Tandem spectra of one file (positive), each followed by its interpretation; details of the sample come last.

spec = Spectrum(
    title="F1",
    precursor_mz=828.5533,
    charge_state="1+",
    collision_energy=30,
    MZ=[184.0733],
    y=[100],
    annotation=["C5H15NO4P+"]
)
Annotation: C48H79NO8P+; most likely C48H78NO8P as [M+H]+. No structure assigned. Class: Glycerophospholipids. Confidence 0.99. Elutes at 436 s.

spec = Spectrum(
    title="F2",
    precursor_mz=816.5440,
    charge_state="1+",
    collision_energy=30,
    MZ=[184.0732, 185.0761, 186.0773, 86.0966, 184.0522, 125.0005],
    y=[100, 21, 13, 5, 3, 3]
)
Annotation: No annotation. Elutes at 412 s.

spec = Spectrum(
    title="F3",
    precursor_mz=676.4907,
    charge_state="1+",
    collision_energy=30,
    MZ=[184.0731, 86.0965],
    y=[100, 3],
    annotation=["C5H15NO4P+", ""]
)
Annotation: [M+H]+ of PC 28:1, C36H70NO8P (rule-based lipid annotation). Elutes at 403 s.

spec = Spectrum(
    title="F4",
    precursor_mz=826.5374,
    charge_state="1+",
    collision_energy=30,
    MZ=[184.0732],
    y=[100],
    annotation=["C5H15NO4P+"]
)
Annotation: Lipid PC 40:10 (C48H76NO8P, [M+H]+); chains and positions are not fixed. Confidence 0.99. Elutes at 401 s.

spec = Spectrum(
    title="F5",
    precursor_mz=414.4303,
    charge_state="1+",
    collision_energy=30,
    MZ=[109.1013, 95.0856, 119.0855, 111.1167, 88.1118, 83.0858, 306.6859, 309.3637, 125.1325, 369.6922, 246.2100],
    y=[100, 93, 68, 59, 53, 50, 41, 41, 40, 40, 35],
    annotation=["C8H13+", "C7H11+", "", "C8H15+", "", "C6H11+", "", "", "C9H17+", "", ""]
)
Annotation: Composition C26H56NO2+; not identified further. Confidence 0.95. Elutes at 439 s.

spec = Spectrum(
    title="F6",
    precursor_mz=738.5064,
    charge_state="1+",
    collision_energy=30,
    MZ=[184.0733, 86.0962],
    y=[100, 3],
    annotation=["C5H15NO4P+", ""]
)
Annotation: C41H73NO8P+; most likely C41H72NO8P as [M+H]+. No structure assigned. Class: Glycerophospholipids. Confidence 0.99. Elutes at 387 s.

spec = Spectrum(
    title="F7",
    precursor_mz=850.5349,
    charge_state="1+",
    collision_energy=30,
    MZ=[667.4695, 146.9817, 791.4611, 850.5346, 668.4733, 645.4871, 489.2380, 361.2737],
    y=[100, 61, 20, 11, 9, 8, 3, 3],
    annotation=["", "C2H5NaO4P+", "C45H69NaO8P+ (C3H9N lost)", "precursor", "", "C43H65O4+", "", ""]
)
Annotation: C48H78NNaO8P+; most likely C48H78NO8P as [M+Na]+. No structure assigned. Class: Glycerophospholipids. Confidence 0.97. Elutes at 436 s.

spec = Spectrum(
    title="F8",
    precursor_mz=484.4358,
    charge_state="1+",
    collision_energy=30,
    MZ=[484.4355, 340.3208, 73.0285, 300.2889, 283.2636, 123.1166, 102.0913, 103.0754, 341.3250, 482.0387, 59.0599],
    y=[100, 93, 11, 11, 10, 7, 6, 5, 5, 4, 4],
    annotation=["precursor", "C21H42NO2+", "C3H5O2+", "C18H38NO2+", "", "C9H15+", "C5H12NO+", "C5H11O2+", "", "", ""]
)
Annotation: Composition C29H58NO4+; not identified further. Class: Fatty Acyls. Confidence 0.92. Elutes at 439 s.

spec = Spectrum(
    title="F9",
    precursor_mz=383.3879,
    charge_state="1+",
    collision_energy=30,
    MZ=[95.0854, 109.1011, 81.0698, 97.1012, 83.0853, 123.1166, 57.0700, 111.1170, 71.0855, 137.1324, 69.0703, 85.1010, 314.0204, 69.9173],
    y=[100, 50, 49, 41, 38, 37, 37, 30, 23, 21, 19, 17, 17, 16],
    annotation=["C7H11+", "C8H13+", "C6H9+", "C7H13+", "C6H11+", "C9H15+", "C4H9+", "C8H15+", "C5H11+", "C10H17+", "C5H9+", "C6H13+", "", ""]
)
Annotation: C25H51O2+; most likely C25H50O2 as [M+H]+. No structure assigned. Confidence 0.95. Elutes at 394 s.

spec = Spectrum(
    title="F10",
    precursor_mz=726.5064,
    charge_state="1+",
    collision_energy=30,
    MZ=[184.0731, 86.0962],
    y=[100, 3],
    annotation=["C5H15NO4P+", ""]
)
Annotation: C40H73NO8P+; most likely C40H72NO8P as [M+H]+. No structure assigned. Class: Glycerophospholipids. Confidence 0.95. Elutes at 407 s.

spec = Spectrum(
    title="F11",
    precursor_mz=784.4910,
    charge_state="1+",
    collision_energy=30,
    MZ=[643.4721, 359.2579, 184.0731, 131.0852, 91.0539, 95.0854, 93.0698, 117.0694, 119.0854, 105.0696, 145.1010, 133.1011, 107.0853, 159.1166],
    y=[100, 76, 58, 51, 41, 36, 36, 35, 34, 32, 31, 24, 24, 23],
    annotation=["C43H63O4+", "C23H35O3+", "C5H15NO4P+", "C10H11+", "C7H7+", "C7H11+", "C7H9+", "C9H9+", "C9H11+", "C8H9+", "C11H13+", "C10H13+", "C8H11+", "C12H15+"]
)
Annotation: Composition C45H71NO8P+; not identified further. Class: Glycerophospholipids. Confidence 0.99. Elutes at 422 s.

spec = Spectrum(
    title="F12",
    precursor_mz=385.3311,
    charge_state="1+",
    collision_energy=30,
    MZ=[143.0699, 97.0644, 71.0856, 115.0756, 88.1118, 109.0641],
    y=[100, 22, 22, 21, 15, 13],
    annotation=["C7H11O3+", "C6H9O+", "C5H11+", "C6H11O2+", "", "C7H9O+"]
)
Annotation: C23H45O4+; most likely C23H44O4 as [M+H]+. No structure assigned. Class: Fatty Acyls. Confidence 0.97. Elutes at 392 s.
Structure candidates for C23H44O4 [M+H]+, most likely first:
- 13% bis(2-ethylhexyl) heptanedioate, CCCCC(CC)COC(=O)CCCCCC(=O)OCC(CC)CCCC
- 3% bis(2-ethylhexyl) 3-methylhexanedioate, CCCCC(CC)COC(=O)CCC(C)CC(=O)OCC(CC)CCCC
- 84% other

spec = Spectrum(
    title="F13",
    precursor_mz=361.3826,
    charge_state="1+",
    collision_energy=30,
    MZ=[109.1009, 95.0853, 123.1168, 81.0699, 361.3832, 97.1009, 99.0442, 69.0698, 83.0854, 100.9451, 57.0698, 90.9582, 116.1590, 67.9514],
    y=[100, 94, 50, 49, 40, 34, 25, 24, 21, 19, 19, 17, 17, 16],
    annotation=["C8H13+", "C7H11+", "C9H15+", "C6H9+", "precursor", "C7H13+", "", "C5H9+", "C6H11+", "", "C4H9+", "", "", ""]
)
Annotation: Composition C26H49+; not identified further. Confidence 0.92. Elutes at 439 s.

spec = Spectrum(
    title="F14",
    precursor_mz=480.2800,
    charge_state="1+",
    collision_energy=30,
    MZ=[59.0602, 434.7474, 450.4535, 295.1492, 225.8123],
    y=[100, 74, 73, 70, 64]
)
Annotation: Unassigned. Elutes at 413 s.

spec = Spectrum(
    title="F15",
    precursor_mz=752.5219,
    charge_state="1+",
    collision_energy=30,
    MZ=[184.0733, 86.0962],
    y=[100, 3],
    annotation=["C5H15NO4P+", ""]
)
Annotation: C42H75NO8P+; most likely C42H74NO8P as [M+H]+. No structure assigned. Class: Glycerophospholipids. Confidence 0.99. Elutes at 412 s.

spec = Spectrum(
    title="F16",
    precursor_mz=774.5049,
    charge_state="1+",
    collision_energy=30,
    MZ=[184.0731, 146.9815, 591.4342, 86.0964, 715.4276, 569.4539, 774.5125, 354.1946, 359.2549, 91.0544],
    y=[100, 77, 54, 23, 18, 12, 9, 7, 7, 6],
    annotation=["", "C2H5NaO4P+", "C30H65NaO7P+", "C5H12N+", "C39H65NaO8P+ (C3H9N lost)", "", "", "", "C21H36NaO3+", "C7H7+"]
)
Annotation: Composition C42H74NNaO8P+; not identified further. Class: Glycerophospholipids. Confidence 0.96. Elutes at 411 s.

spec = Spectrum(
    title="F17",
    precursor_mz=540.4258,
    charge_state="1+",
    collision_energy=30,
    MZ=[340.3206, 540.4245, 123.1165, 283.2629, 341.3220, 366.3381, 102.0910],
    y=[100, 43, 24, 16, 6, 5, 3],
    annotation=["C21H42NO2+", "precursor", "C9H15+", "C18H35O2+", "", "", ""]
)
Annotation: Composition C31H58NO6+; not identified further. Class: Fatty Acyls. Confidence 0.96. Elutes at 397 s.

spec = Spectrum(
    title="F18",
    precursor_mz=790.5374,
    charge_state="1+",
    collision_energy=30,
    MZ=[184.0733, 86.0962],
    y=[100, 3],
    annotation=["C5H15NO4P+", ""]
)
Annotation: Tentative composition C45H77NO8P+. Elutes at 433 s.

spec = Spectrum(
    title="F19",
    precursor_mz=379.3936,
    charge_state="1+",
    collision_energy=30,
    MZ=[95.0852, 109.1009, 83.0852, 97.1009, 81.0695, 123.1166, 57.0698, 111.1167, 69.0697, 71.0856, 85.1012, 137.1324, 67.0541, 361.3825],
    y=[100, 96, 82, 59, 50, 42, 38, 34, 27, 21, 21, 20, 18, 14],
    annotation=["C7H11+", "C8H13+", "C6H11+", "C7H13+", "C6H9+", "C9H15+", "C4H9+", "C8H15+", "C5H9+", "C5H11+", "C6H13+", "C10H17+", "C5H7+", "C26H49+ (H2O lost)"]
)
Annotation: Composition C26H51O+; not identified further. Confidence 0.95. Elutes at 438 s.

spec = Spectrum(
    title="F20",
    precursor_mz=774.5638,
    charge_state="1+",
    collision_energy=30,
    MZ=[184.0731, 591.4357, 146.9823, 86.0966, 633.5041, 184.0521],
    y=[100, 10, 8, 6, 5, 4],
    annotation=["C5H15NO4P+", "C32H64O7P+", "", "C5H12N+", "", ""]
)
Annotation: C42H81NO9P+; most likely C42H80NO9P as [M+H]+. No structure assigned. Class: Glycerophospholipids. Confidence 0.90. Elutes at 430 s.

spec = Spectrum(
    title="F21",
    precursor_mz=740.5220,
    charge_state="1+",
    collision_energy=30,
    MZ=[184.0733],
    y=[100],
    annotation=["C5H15NO4P+"]
)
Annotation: Tentative composition C41H75NO8P+. Elutes at 442 s.

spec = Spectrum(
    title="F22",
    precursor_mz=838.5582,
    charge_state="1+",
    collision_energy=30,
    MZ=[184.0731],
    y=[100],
    annotation=["C5H15NO4P+"]
)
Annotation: Composition C46H81NO10P+; not identified further. Class: Glycerophospholipids. Confidence 0.97. Elutes at 396 s.

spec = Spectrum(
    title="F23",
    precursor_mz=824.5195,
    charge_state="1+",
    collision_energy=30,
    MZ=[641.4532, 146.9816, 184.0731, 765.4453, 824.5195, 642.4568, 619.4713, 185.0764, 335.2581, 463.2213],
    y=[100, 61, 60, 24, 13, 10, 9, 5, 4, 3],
    annotation=["", "C2H5NaO4P+", "", "C43H67NaO8P+ (C3H9N lost)", "precursor", "", "C41H63O4+", "", "C21H35O3+", ""]
)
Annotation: C46H76NNaO8P+; most likely C46H76NO8P as [M+Na]+. No structure assigned. Class: Glycerophospholipids. Confidence 0.99. Elutes at 410 s.

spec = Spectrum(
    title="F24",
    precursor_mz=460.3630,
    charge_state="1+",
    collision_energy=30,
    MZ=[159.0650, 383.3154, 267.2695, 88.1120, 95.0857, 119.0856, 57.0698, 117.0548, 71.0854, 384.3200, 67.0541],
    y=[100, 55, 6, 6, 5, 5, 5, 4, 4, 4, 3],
    annotation=["C7H11O4+", "C23H43O4+ (C2H7NO2 lost)", "", "", "C7H11+", "C9H11+", "C4H9+", "C5H9O3+", "", "", ""]
)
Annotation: Composition C25H50NO6+; not identified further. Class: Glycerolipids. Confidence 0.99. Elutes at 409 s.

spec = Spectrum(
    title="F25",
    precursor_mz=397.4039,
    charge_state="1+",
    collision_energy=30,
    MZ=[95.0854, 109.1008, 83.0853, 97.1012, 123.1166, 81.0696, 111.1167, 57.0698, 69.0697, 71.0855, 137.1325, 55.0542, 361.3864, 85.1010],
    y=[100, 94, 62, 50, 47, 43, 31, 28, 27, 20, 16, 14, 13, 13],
    annotation=["C7H11+", "C8H13+", "C6H11+", "C7H13+", "C9H15+", "C6H9+", "C8H15+", "C4H9+", "C5H9+", "C5H11+", "C10H17+", "C4H7+", "", "C6H13+"]
)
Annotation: Composition C26H53O2+; not identified further. Class: Fatty Acyls. Confidence 1.00. Elutes at 436 s.

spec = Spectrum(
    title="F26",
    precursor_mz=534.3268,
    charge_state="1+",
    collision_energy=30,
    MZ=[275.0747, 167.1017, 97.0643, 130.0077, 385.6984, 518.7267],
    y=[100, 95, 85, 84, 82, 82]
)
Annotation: Unknown. Elutes at 410 s.

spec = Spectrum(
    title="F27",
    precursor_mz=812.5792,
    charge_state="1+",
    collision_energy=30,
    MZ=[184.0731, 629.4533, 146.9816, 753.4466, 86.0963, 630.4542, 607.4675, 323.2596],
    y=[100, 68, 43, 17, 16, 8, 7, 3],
    annotation=["C5H15NO4P+", "C35H66O7P+", "", "", "C5H12N+", "", "C33H68O7P+", ""]
)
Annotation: Tentative composition C45H83NO9P+. Elutes at 429 s.

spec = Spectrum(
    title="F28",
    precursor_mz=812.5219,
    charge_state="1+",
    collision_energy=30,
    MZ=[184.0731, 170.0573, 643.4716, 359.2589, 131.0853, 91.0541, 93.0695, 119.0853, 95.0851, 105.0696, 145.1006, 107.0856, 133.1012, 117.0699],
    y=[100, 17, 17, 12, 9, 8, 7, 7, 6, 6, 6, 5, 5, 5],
    annotation=["C5H15NO4P+", "C4H13NO4P+", "C43H63O4+", "", "C10H11+", "C7H7+", "C7H9+", "C9H11+", "C7H11+", "C8H9+", "C11H13+", "C8H11+", "C10H13+", "C9H9+"]
)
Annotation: Composition C47H75NO8P+; not identified further. Class: Glycerophospholipids. Confidence 1.00. Elutes at 412 s.

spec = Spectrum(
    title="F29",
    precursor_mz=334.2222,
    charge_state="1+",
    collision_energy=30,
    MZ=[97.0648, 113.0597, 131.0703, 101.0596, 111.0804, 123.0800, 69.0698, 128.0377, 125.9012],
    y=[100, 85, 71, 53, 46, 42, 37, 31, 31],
    annotation=["C6H9O+", "C6H9O2+", "C6H11O3+", "C5H9O2+", "C7H11O+", "C8H11O+", "C5H9+", "", ""]
)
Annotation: Composition C16H32NO6+; not identified further. Confidence 0.95. Elutes at 404 s.

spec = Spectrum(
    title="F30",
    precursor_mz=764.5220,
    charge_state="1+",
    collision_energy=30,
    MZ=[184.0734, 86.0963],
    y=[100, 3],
    annotation=["C5H15NO4P+", ""]
)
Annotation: Tentative composition C43H75NO8P+. Elutes at 422 s.

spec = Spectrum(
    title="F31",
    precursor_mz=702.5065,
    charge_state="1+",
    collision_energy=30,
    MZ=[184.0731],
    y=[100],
    annotation=["C5H15NO4P+"]
)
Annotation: C38H73NO8P+; most likely C38H72NO8P as [M+H]+. No structure assigned. Class: Glycerophospholipids. Confidence 0.99. Elutes at 425 s.

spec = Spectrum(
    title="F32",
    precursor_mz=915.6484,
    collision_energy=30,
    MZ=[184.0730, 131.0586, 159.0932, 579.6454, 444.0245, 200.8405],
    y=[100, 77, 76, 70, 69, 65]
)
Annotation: Not annotated. Elutes at 397 s.

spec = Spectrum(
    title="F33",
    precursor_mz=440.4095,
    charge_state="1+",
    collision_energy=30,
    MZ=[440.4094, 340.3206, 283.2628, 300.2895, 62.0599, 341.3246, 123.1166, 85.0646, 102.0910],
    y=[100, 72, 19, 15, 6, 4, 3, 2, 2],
    annotation=["precursor", "C21H42NO2+", "C18H35O2+", "C18H38NO2+", "C2H8NO+", "", "", "", ""]
)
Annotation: C27H54NO3+; most likely C27H53NO3 as [M+H]+. No structure assigned. Class: Fatty Acyls. Confidence 0.97. Elutes at 427 s.
Structure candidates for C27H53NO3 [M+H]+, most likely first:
- 20% CCCCCCCCCCCCCCCC(=O)OCCN1C(C)(C)CC(O)CC1(C)C (in silico)
- 80% other

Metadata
Source: Caenorhabditis elegans
Mass spectrometer: Thermo Orbitrap ID-X Tribrid
Study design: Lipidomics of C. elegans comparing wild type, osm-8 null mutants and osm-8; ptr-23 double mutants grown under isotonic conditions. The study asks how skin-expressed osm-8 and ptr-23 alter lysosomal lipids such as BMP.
Sample metadata: genotype: osm-8(dr170) ptr-23(dr180) double mutant; medium: NGM plates with OP50, 51 mM NaCl; material: whole worms (day 1 adults); method: positive mode lipidomics, C18; time: day 1 adult
Title: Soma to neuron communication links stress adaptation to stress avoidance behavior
